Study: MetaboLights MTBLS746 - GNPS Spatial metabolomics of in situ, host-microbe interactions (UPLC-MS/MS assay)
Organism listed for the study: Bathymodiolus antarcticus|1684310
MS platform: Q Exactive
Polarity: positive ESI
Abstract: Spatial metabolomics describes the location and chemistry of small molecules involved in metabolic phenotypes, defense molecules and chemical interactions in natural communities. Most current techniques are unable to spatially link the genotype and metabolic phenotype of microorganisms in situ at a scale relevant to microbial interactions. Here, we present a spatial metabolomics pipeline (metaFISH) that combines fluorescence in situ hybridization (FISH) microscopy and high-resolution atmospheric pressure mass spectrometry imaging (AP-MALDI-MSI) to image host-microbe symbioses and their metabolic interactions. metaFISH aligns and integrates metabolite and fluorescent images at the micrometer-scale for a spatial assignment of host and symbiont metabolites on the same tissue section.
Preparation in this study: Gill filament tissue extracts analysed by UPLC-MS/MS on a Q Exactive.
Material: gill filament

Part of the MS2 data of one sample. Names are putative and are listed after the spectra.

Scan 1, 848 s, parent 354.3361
354.3359	6.2 "C22H44NO2+ (precursor)"
336.3255	97.6
318.3149	13.7
306.3147	5.6
292.2997	4.4 "C20H38N+ (loss of C2H6O2)"
285.0094	4.1
244.2138	5.3
135.1169	4.8 "C10H15+"
123.1169	5.9 "C9H15+"
121.1014	7.9 "C9H13+"
109.1014	11.0 "C8H13+"
107.0858	4.6 "C8H11+"
97.1015	5.0 "C7H13+"
95.0859	21.6 "C7H11+"
93.0703	4.2 "C7H9+"
91.0578	5.1
83.0861	7.9 "C6H11+"
81.0704	18.9 "C6H9+"
69.0705	8.1 "C5H9+"
67.0549	12.3 "C5H7+"
60.0451	100.0 "C2H6NO+"
Scan 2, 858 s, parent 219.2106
219.2104	100.0 "C16H27+ (precursor)"
177.1636	5.3 "C13H21+ (loss of C3H6)"
163.1479	13.1 "C12H19+ (loss of C4H8)"
151.1480	3.4 "C11H19+ (loss of C5H8)"
149.1323	25.8 "C11H17+ (loss of C5H10)"
137.1323	11.9 "C10H17+ (loss of C6H10)"
135.1167	60.0 "C10H15+ (loss of C6H12)"
123.1169	11.2 "C9H15+ (loss of C7H12)"
121.1013	84.2 "C9H13+ (loss of C7H14)"
109.1014	10.9 "C8H13+ (loss of C8H14)"
107.0858	28.2 "C8H11+ (loss of C8H16)"
97.1015	3.6 "C7H13+ (loss of C9H14)"
95.0859	21.6 "C7H11+ (loss of C9H16)"
93.0703	18.3 "C7H9+ (loss of C9H18)"
83.0860	5.2 "C6H11+ (loss of C10H16)"
81.0704	25.2 "C6H9+ (loss of C10H18)"
79.0547	9.6 "C6H7+ (loss of C10H20)"
69.0705	5.3 "C5H9+ (loss of C11H18)"
67.0549	14.7 "C5H7+ (loss of C11H20)"
Scan 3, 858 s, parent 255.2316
237.2211	10.1 "C16H29O+ (loss of H2O)"
219.2105	31.0 "C16H27+ (loss of 2 H2O)"
177.1638	8.3 "C13H21+ (loss of C3H10O2)"
167.1430	12.0 "C11H19O+ (loss of C5H12O)"
163.1481	25.8
153.1273	18.4 "C10H17O+ (loss of C6H14O)"
149.1325	46.1
139.1117	22.9 "C9H15O+ (loss of C7H16O)"
137.1325	8.9 "C10H17+ (loss of C6H14O2)"
135.1168	48.7 "C10H15+ (loss of C6H16O2)"
125.0962	27.6 "C8H13O+ (loss of C8H18O)"
123.1170	17.7 "C9H15+ (loss of C7H16O2)"
121.1013	44.4 "C9H13+ (loss of C7H18O2)"
115.0756	8.0 "C6H11O2+ (loss of C10H20)"
111.1170	22.1 "C8H15+ (loss of C8H16O2)"
111.0807	20.2 "C7H11O+ (loss of C9H20O)"
109.1014	29.1 "C8H13+ (loss of C8H18O2)"
107.0858	27.8 "C8H11+ (loss of C8H20O2)"
98.9845	78.1
97.1016	56.5 "C7H13+ (loss of C9H18O2)"
97.0652	32.9 "C6H9O+ (loss of C10H22O)"
95.0859	48.1 "C7H11+ (loss of C9H20O2)"
93.0703	23.7 "C7H9+ (loss of C9H22O2)"
85.1017	39.1 "C6H13+ (loss of C10H18O2)"
85.0654	7.4 "C5H9O+ (loss of C11H22O)"
83.0861	88.3 "C6H11+ (loss of C10H20O2)"
83.0497	7.0 "C5H7O+ (loss of C11H24O)"
81.0704	49.3 "C6H9+ (loss of C10H22O2)"
80.9484	31.4
71.0862	71.1 "C5H11+ (loss of C11H20O2)"
71.0498	8.7 "C4H7O+ (loss of C12H24O)"
69.0706	66.3 "C5H9+ (loss of C11H22O2)"
67.0550	20.3 "C5H7+ (loss of C11H24O2)"
57.0707	100.0 "C4H9+ (loss of C12H22O2)"
57.0343	7.3 "C3H5O+ (loss of C13H26O)"
55.0551	19.1 "C4H7+"
Scan 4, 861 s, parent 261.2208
261.2209	100.0 "C18H29O+ (precursor)"
243.2104	63.4 "C18H27+ (loss of H2O)"
187.1480	7.0 "C14H19+ (loss of C4H10O)"
177.1636	17.6 "C13H21+ (loss of C5H8O)"
175.1480	4.8 "C13H19+ (loss of C5H10O)"
173.1324	13.7 "C13H17+ (loss of C5H12O)"
163.1480	11.0 "C12H19+ (loss of C6H10O)"
163.1116	4.3 "C11H15O+ (loss of C7H14)"
161.1324	9.3 "C12H17+ (loss of C6H12O)"
159.1168	11.3 "C12H15+ (loss of C6H14O)"
149.1324	7.8 "C11H17+ (loss of C7H12O)"
149.0960	11.9 "C10H13O+ (loss of C8H16)"
147.1167	9.7 "C11H15+ (loss of C7H14O)"
145.1011	12.7 "C11H13+ (loss of C7H16O)"
135.1168	14.4 "C10H15+ (loss of C8H14O)"
135.0804	5.8 "C9H11O+ (loss of C9H18)"
133.1012	11.0 "C10H13+ (loss of C8H16O)"
131.0856	13.9 "C10H11+ (loss of C8H18O)"
121.1013	25.3 "C9H13+ (loss of C9H16O)"
119.0857	5.6 "C9H11+ (loss of C9H18O)"
113.0963	4.8 "C7H13O+ (loss of C11H16)"
109.1014	6.6 "C8H13+ (loss of C10H16O)"
107.0858	11.4 "C8H11+ (loss of C10H18O)"
105.0702	4.6 "C8H9+ (loss of C10H20O)"
99.0808	4.7 "C6H11O+ (loss of C12H18)"
95.0859	12.1 "C7H11+ (loss of C11H18O)"
93.0703	13.1 "C7H9+ (loss of C11H20O)"
91.0546	4.4 "C7H7+ (loss of C11H22O)"
85.1017	5.1 "C6H13+ (loss of C12H16O)"
85.0653	7.2 "C5H9O+ (loss of C13H20)"
81.0704	11.2 "C6H9+ (loss of C12H20O)"
79.0548	7.3 "C6H7+ (loss of C12H22O)"
71.0862	4.9 "C5H11+ (loss of C13H18O)"
69.0706	4.7 "C5H9+ (loss of C13H20O)"
67.0549	9.1 "C5H7+ (loss of C13H22O)"
57.0707	9.8 "C4H9+"
Scan 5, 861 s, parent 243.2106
243.2104	100.0 "C18H27+ (precursor)"
215.1792	3.1 "C16H23+ (loss of C2H4)"
201.1636	4.2 "C15H21+ (loss of C3H6)"
187.1481	9.4 "C14H19+ (loss of C4H8)"
175.1480	2.9 "C13H19+ (loss of C5H8)"
173.1324	20.0 "C13H17+ (loss of C5H10)"
163.1480	1.3 "C12H19+ (loss of C6H8)"
161.1324	7.5 "C12H17+ (loss of C6H10)"
159.1168	18.0 "C12H15+ (loss of C6H12)"
149.1324	1.8 "C11H17+ (loss of C7H10)"
147.1167	3.9 "C11H15+ (loss of C7H12)"
145.1011	13.9 "C11H13+ (loss of C7H14)"
135.1168	2.1 "C10H15+ (loss of C8H12)"
133.1012	4.7 "C10H13+ (loss of C8H14)"
131.0856	16.8 "C10H11+ (loss of C8H16)"
123.1170	1.6 "C9H15+ (loss of C9H12)"
121.1013	4.5 "C9H13+ (loss of C9H14)"
119.0857	4.3 "C9H11+ (loss of C9H16)"
117.0701	3.9 "C9H9+ (loss of C9H18)"
109.1014	2.7 "C8H13+ (loss of C10H14)"
107.0858	1.9 "C8H11+ (loss of C10H16)"
105.0702	3.4 "C8H9+ (loss of C10H18)"
95.0859	2.6 "C7H11+ (loss of C11H16)"
93.0703	2.3 "C7H9+ (loss of C11H18)"
91.0547	2.7 "C7H7+ (loss of C11H20)"
83.0860	1.0 "C6H11+ (loss of C12H16)"
81.0704	3.4 "C6H9+ (loss of C12H18)"
79.0548	1.1 "C6H7+ (loss of C12H20)"
71.0862	1.9 "C5H11+ (loss of C13H16)"
69.0706	1.6 "C5H9+ (loss of C13H18)"
67.0549	2.5 "C5H7+ (loss of C13H20)"
57.0707	3.1 "C4H9+ (loss of C14H18)"
Scan 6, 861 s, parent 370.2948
324.3262	10.4
285.0094	24.2
261.2212	44.8 "C18H29O+ (loss of C3H11NO3)"
243.2106	74.1 "C18H27+ (loss of C3H13NO4)"
177.1639	42.3
173.1325	28.3 "C13H17+ (loss of C8H23NO4)"
163.1483	24.6 "C12H19+"
163.1116	9.9
161.1328	19.0 "C12H17+"
159.1167	30.6 "C12H15+"
149.1325	28.0 "C11H17+"
149.0963	25.0
147.1169	20.2 "C11H15+"
145.1013	24.0 "C11H13+"
145.0495	10.0
135.1168	51.7 "C10H15+"
133.1013	24.8 "C10H13+"
131.0858	31.4 "C10H11+"
121.1014	100.0 "C9H13+"
113.0965	10.4
109.1015	27.1 "C8H13+"
107.0860	51.8 "C8H11+"
99.0809	9.5
95.0861	78.6 "C7H11+"
93.0704	68.3 "C7H9+"
91.0579	31.7
91.0547	18.6 "C7H7+"
85.1018	18.8
85.0653	19.7 "C5H9O+"
85.0289	22.4
81.0704	65.3 "C6H9+"
80.9484	39.5
79.0548	28.9 "C6H7+"
73.0474	19.9
67.0549	35.1
57.0706	26.5
Scan 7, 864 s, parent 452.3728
452.3728	37.5 "C27H50NO4+ (precursor)"
311.2577	4.2
144.1017	5.2 "C7H14NO2+"
97.1015	5.3 "C7H13+"
95.0859	4.1 "C7H11+"
85.0289	100.0 "C4H5O2+"
83.0861	6.8 "C6H11+"
69.0705	4.6 "C5H9+"
60.0815	18.3 "C3H10N+"
Scan 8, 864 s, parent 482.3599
482.3600	7.8 "C24H53NO6P+ (precursor)"
184.0732	15.0 "C5H15NO4P+"
104.1073	100.0 "C5H14NO+"
86.0969	12.1 "C5H12N+"
Scan 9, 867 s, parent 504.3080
461.2531	12.0
445.2715	6.8 "C23H42O6P+ (loss of C2H5NO)"
363.2888	28.7
271.2416	8.7
205.1951	8.7 "C15H25+"
184.0732	12.3 "C5H15NO4P+"
181.0258	50.2 "C5H10O5P+"
173.1325	4.3 "C13H17+"
163.0154	14.7 "C5H8O4P+"
149.1326	4.3 "C11H17+"
135.1169	8.2 "C10H15+"
131.0855	4.4 "C10H11+"
129.0547	8.5 "C6H9O3+"
124.9999	26.7 "C2H6O4P+"
123.1171	4.5 "C9H15+"
121.1013	16.7 "C9H13+"
109.1014	9.3 "C8H13+"
107.0859	9.7 "C8H11+"
104.1073	7.1 "C5H14NO+"
97.1015	5.2 "C7H13+"
95.0859	14.3 "C7H11+"
93.0703	11.0 "C7H9+"
86.0969	100.0 "C5H12N+"
83.0861	5.4 "C6H11+"
81.0704	13.1 "C6H9+"
80.9484	4.2
79.0547	5.0 "C6H7+"
69.0705	6.2 "C5H9+"
67.0549	9.4 "C5H7+"
Scan 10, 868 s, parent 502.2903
459.2477	100.0
441.2372	17.6
379.2816	4.6 "C21H40NaO4+ (loss of C2H6NO3P)"
339.2888	23.6 "C19H40NaO3+ (loss of C4H6NO4P)"
195.0027	5.9 "C3H9NaO6P+"
120.9663	11.6
Scan 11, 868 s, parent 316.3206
316.3204	15.6 "C19H42NO2+ (precursor)"
82.9454	6.4
80.9484	10.3
74.0606	100.0 "C3H8NO+"
71.0862	5.3 "C5H11+"
57.0706	5.0 "C4H9+"
Scan 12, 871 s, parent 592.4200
413.3395	11.7
395.3302	54.0
377.3191	18.9
325.2522	6.9
313.2520	14.7
285.2577	8.6 "C21H33+"
285.2209	8.0
283.2055	7.4 "C20H27O+"
267.2106	11.6 "C20H27+"
265.1954	9.4 "C20H25+"
253.1950	7.1 "C19H25+"
241.1948	8.7 "C18H25+"
239.1794	7.0 "C18H23+"
229.1589	7.1 "C16H21O+"
217.1945	6.6
215.1796	14.0 "C16H23+"
213.1637	100.0 "C16H21+"
187.1482	9.8 "C14H19+"
184.0731	10.5 "C9H12O4+•"
173.1324	81.1 "C13H17+"
163.1484	9.9 "C12H19+"
163.0598	7.9 "C6H11O5+"
161.1327	12.3 "C12H17+"
159.1169	6.4 "C12H15+"
147.1167	8.4 "C11H15+"
145.0494	20.3 "C6H9O4+"
127.0391	9.7 "C6H7O3+"
121.1013	9.3 "C9H13+"
111.1171	7.8 "C8H15+"
109.1015	20.3 "C8H13+"
95.0859	16.7 "C7H11+"
85.0289	29.2 "C4H5O2+"
83.0861	6.7 "C6H11+"
81.0704	8.6 "C6H9+"
69.0705	13.6 "C5H9+"
66.9996	19.0
Scan 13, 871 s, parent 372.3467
372.3466	13.1 "C22H46NO3+ (precursor)"
354.3361	22.2
336.3255	30.4
318.3151	4.6
286.0092	7.3
95.0859	5.3 "C7H11+"
91.0578	12.8
83.0861	4.2 "C6H11+"
81.0704	4.5 "C6H9+"
73.0474	5.2
60.0452	100.0 "C2H6NO+"
Scan 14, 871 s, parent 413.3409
413.3411	100.0 "C28H45O2+ (precursor)"
395.3301	31.0
377.3190	13.0
301.2157	18.2
259.1686	22.5
247.1690	33.7 "C16H23O2+ (loss of C12H22)"
233.1533	9.7 "C15H21O2+ (loss of C13H24)"
229.1583	20.6 "C16H21O+ (loss of C12H24O)"
215.1788	11.4
215.1428	17.0 "C15H19O+ (loss of C13H26O)"
213.1639	10.3 "C16H21+"
187.1482	9.2 "C14H19+"
171.1167	8.9 "C13H15+"
163.1480	12.9 "C12H19+"
161.1323	11.7 "C12H17+"
159.1169	10.1 "C12H15+"
149.1325	10.5 "C11H17+"
147.1167	13.5 "C11H15+"
145.1011	13.4 "C11H13+"
135.1169	10.6 "C10H15+"
129.0546	11.1
123.1169	18.5 "C9H15+"
121.1012	15.9 "C9H13+"
119.0858	11.9 "C9H11+"
111.0444	20.8 "C6H7O2+"
109.1015	32.5 "C8H13+"
107.0858	20.3 "C8H11+"
101.0600	9.7 "C5H9O2+"
97.1016	10.7 "C7H13+"
95.0859	39.5 "C7H11+"
93.0704	12.4 "C7H9+"
83.0859	14.6 "C6H11+"
81.0704	23.1 "C6H9+"
69.0705	21.2 "C5H9+"
67.0548	8.7 "C5H7+"
57.0707	12.8 "C4H9+"
Scan 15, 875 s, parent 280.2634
280.2631	65.5 "C18H34NO+ (precursor)"
263.2367	100.0 "C18H31O+ (loss of NH3)"
245.2263	77.3 "C18H29+ (loss of H2O + NH3)"
179.1794	10.8 "C13H23+ (loss of C5H11NO)"
175.1479	15.3
170.1538	12.4 "C10H20NO+ (loss of C8H14)"
165.1637	16.8 "C12H21+ (loss of C6H13NO)"
163.1480	25.9 "C12H19+ (loss of C6H15NO)"
161.1324	15.7
151.1481	16.4 "C11H19+ (loss of C7H15NO)"
150.0266	49.4
149.1325	25.2 "C11H17+ (loss of C7H17NO)"
149.0233	53.1
147.1169	16.9 "C11H15+ (loss of C7H19NO)"
142.1225	14.1 "C8H16NO+ (loss of C10H18)"
139.1116	11.8 "C9H15O+ (loss of C9H19N)"
137.1325	15.7 "C10H17+ (loss of C8H17NO)"
135.1167	20.2 "C10H15+ (loss of C8H19NO)"
133.1013	13.8 "C10H13+ (loss of C8H21NO)"
128.1071	15.9 "C7H14NO+ (loss of C11H20)"
123.1169	31.0 "C9H15+ (loss of C9H19NO)"
121.1014	20.8 "C9H13+ (loss of C9H21NO)"
114.0918	19.3 "C6H12NO+ (loss of C12H22)"
111.1172	16.8 "C8H15+ (loss of C10H19NO)"
111.0807	10.7 "C7H11O+ (loss of C11H23N)"
109.1015	53.0 "C8H13+ (loss of C10H21NO)"
107.0859	11.8 "C8H11+ (loss of C10H23NO)"
100.0762	14.2 "C5H10NO+ (loss of C13H24)"
97.1016	33.4 "C7H13+ (loss of C11H21NO)"
95.0860	72.9 "C7H11+ (loss of C11H23NO)"
83.0860	45.5 "C6H11+ (loss of C12H23NO)"
81.0704	50.4 "C6H9+ (loss of C12H25NO)"
71.0862	13.8 "C5H11+"
69.0705	38.6 "C5H9+"
67.0549	16.3 "C5H7+"
57.0707	17.2 "C4H9+"
Scan 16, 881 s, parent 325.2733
307.2627	25.0
289.2521	9.3
233.0590	7.2
223.0747	10.9
209.1899	4.1 "C14H25O+ (loss of C6H12O2)"
195.1745	7.9 "C13H23O+ (loss of C7H14O2)"
173.1323	9.2 "C13H17+ (loss of C7H20O3)"
163.1482	8.6 "C12H19+ (loss of C8H18O3)"
161.1322	7.2 "C12H17+ (loss of C8H20O3)"
149.1323	9.4 "C11H17+ (loss of C9H20O3)"
141.1272	7.6 "C9H17O+ (loss of C11H20O2)"
137.1324	13.4 "C10H17+ (loss of C10H20O3)"
135.1166	12.2 "C10H15+ (loss of C10H22O3)"
125.0962	15.0 "C8H13O+"
123.1169	32.1 "C9H15+"
121.1012	9.7 "C9H13+"
113.0962	12.4 "C7H13O+"
111.1171	4.2 "C8H15+"
109.1014	71.7 "C8H13+"
107.0857	12.1 "C8H11+"
97.1016	20.1 "C7H13+"
95.0859	100.0 "C7H11+"
93.0703	10.0 "C7H9+"
91.0546	7.4 "C7H7+"
85.1017	10.1 "C6H13+"
83.0861	18.4 "C6H11+"
81.0704	87.2 "C6H9+"
80.9483	9.1
71.0862	8.4 "C5H11+"
69.0706	22.7 "C5H9+"
67.0549	56.3 "C5H7+"
62.0607	16.2
57.0706	8.9 "C4H9+"
55.0550	10.2 "C4H7+"
Scan 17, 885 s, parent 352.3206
352.3202	19.2 "C22H42NO2+ (precursor)"
335.2942	61.2 "C22H39O2+ (loss of NH3)"
334.3100	72.2
317.2838	25.4 "C22H37O+ (loss of H2O + NH3)"
316.2995	20.9
307.2991	10.4
304.2996	13.3 "C21H38N+ (loss of CH4O2)"
289.2888	6.8 "C21H37+ (loss of CH5NO2)"
195.1751	6.3 "C13H23O+ (loss of C9H19NO)"
161.1324	12.6 "C12H17+ (loss of C10H25NO2)"
154.0500	13.2
151.1482	10.7 "C11H19+"
149.1325	10.7 "C11H17+"
147.1167	11.6 "C11H15+"
141.1273	6.8 "C9H17O+"
137.1325	18.3 "C10H17+"
135.1169	13.6 "C10H15+"
123.1169	28.3 "C9H15+"
121.1015	14.1 "C9H13+"
109.1015	83.3 "C8H13+"
107.0860	6.8 "C8H11+"
101.0601	6.2 "C5H9O2+"
97.1016	26.5 "C7H13+"
97.0289	18.5 "C5H5O2+"
95.0860	100.0 "C7H11+"
93.0704	13.8 "C7H9+"
90.0555	25.9
83.0861	28.4 "C6H11+"
81.0704	92.3 "C6H9+"
80.9485	10.7
79.0548	11.7 "C6H7+"
71.0862	14.2 "C5H11+"
69.0705	24.6 "C5H9+"
67.0690	24.9
67.0549	50.0 "C5H7+"
57.0707	22.3 "C4H9+"
Scan 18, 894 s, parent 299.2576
299.2573	19.9 "C18H35O3+ (precursor)"
281.2262	21.9
245.2261	29.7 "C18H29+ (loss of 3 H2O)"
235.2055	21.0 "C16H27O+ (loss of C2H8O2)"
235.1180	18.9
217.1949	68.8 "C16H25+ (loss of C2H10O3)"
175.1483	23.8
165.1275	22.7
161.1322	33.3 "C12H17+ (loss of C6H18O3)"
159.0804	23.1
151.1480	22.1 "C11H19+ (loss of C7H16O3)"
151.1117	20.6 "C10H15O+ (loss of C8H20O2)"
149.1324	23.3 "C11H17+ (loss of C7H18O3)"
147.1167	40.8 "C11H15+ (loss of C7H20O3)"
137.1325	30.6 "C10H17+ (loss of C8H18O3)"
135.1169	27.0 "C10H15+ (loss of C8H20O3)"
133.1012	36.4 "C10H13+ (loss of C8H22O3)"
127.1118	44.3 "C8H15O+ (loss of C10H20O2)"
123.1169	29.8 "C9H15+ (loss of C9H20O3)"
121.1014	43.5 "C9H13+ (loss of C9H22O3)"
119.0857	24.7 "C9H11+ (loss of C9H24O3)"
113.0964	35.4 "C7H13O+ (loss of C11H22O2)"
111.1170	50.2 "C8H15+ (loss of C10H20O3)"
109.1015	65.4 "C8H13+ (loss of C10H22O3)"
107.0858	32.9 "C8H11+ (loss of C10H24O3)"
105.0701	22.3 "C8H9+ (loss of C10H26O3)"
97.1016	99.7 "C7H13+"
95.0860	100.0 "C7H11+"
85.1017	22.4 "C6H13+"
83.0861	91.8 "C6H11+"
81.0704	70.6 "C6H9+"
71.0861	26.7 "C5H11+"
69.0705	79.2 "C5H9+"
67.0550	28.0 "C5H7+"
57.0707	67.9 "C4H9+"
55.0550	20.1 "C4H7+"

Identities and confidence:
1 (354.3361): C22H44NO2+; most likely C22H43NO2 as [M+H]+. No structure assigned.
2 (219.2106): Ion formula C16H27+; adduct and structure open.
3 (255.2316): Ion formula C16H31O2+; adduct and structure open.
4 (261.2208): Ion formula C18H29O+; adduct and structure open. May be an in-source fragment of 6.
5 (243.2106): Ion formula C18H27+; adduct and structure open.
6 (370.2948): C21H36O4, [M+NH4]+: MG 18:3 or an isomer (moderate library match).
7 (452.3728): Ion formula C27H50NO4+; adduct and structure open.
8 (482.3599): [M+H]+ of LPC O-16:0, C24H52NO6P; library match, given at the level the spectrum supports.
9 (504.3080): Ion formula C25H47NO7P+; adduct and structure open.
10 (502.2903): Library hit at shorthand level: LPE 18:1 | C23H46NO7P | [M+Na]+. The chain is known only by its carbons and double bonds.
11 (316.3206): C19H42NO2+; most likely C19H41NO2 as [M+H]+. No structure assigned.
12 (592.4200): C34H58NO7+; most likely C34H54O7 as [M+NH4]+. No structure assigned.
13 (372.3467): C22H46NO3+; most likely C22H45NO3 as [M+H]+. No structure assigned.
14 (413.3409): Ion formula C28H45O2+; adduct and structure open.
Candidates, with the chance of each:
- 1alpha-hydroxyvitamin D2, C=C1C(=CC=C2CCCC3(C)C2CCC3C(C)C=CC(C)C(C)C)CC(O)CC1O as [M+H]+, p=19%
- 3beta-Hydroxy-5alpha-cholest-7-ene-4alpha-carboxylate, CC(C)CCCC(C)C1CCC2C3=CCC4C(C(=O)O)C(O)CCC4(C)C3CCC21C as [M+H-H2O]+, p=6%
- other, p=75%
15 (280.2634): Ion formula C18H34NO+; adduct and structure open.
16 (325.2733): Ion formula C20H37O3+; adduct and structure open.
17 (352.3206): Ion formula C22H42NO2+; adduct and structure open.
18 (299.2576): Ion formula C18H35O3+; adduct and structure open.
